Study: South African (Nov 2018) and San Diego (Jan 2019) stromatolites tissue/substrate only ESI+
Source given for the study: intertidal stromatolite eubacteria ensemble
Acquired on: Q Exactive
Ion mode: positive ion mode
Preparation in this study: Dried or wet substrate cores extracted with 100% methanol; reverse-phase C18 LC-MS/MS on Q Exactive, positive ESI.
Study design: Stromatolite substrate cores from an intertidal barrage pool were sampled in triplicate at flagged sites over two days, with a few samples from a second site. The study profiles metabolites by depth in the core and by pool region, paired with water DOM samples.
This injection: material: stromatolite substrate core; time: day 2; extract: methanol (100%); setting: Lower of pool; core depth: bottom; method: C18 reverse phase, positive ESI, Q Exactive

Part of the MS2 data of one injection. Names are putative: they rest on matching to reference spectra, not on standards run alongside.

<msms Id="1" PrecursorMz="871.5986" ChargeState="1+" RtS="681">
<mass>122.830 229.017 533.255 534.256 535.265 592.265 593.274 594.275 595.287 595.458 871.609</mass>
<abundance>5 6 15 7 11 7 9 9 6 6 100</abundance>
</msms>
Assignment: Unknown.

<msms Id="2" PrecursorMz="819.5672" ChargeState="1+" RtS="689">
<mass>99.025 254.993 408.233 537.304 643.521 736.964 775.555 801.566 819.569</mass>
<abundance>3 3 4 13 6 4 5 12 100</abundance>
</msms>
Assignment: Unassigned.

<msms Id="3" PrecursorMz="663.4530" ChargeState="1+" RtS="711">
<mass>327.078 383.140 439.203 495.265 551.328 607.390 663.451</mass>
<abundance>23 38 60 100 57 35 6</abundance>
<ann>"" "C22H24O4P+" "C26H32O4P+" "C30H40O4P+" "C34H48O4P+" "C38H56O4P+" "precursor"</ann>
</msms>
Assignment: Level 2: Tris(2,4-di-tert-butylphenyl)phosphate | C42H63O4P | [M+H]+ | P(=O)(Oc1ccc(C(C)(C)C)cc1C(C)(C)C)(Oc1ccc(C(C)(C)C)cc1C(C)(C)C)Oc1ccc(C(C)(C)C)cc1C(C)(C)C A positional isomer or stereoisomer could give the same spectrum. Class: Organic phosphoric acids and derivatives.

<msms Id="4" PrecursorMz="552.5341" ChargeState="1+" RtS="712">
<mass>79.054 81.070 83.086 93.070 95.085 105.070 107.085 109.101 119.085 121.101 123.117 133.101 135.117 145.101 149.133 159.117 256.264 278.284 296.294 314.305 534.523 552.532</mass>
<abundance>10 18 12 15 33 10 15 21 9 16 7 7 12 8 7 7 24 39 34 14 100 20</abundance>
<ann>"C6H7+" "C6H9+" "C6H11+" "C7H9+" "C7H11+" "C8H9+" "C8H11+" "C8H13+" "C9H11+" "C9H13+" "C9H15+" "C10H13+" "C10H15+" "C11H13+" "C11H17+" "C12H15+" "C16H34NO+" "C19H36N+" "C19H38NO+" "C19H40NO2+" "C35H68NO2+" "precursor"</ann>
</msms>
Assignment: Ion C35H70NO3+, likely [M+H]+ of C35H69NO3; structure open. Likely class: Sphingolipids. Confidence 0.97.
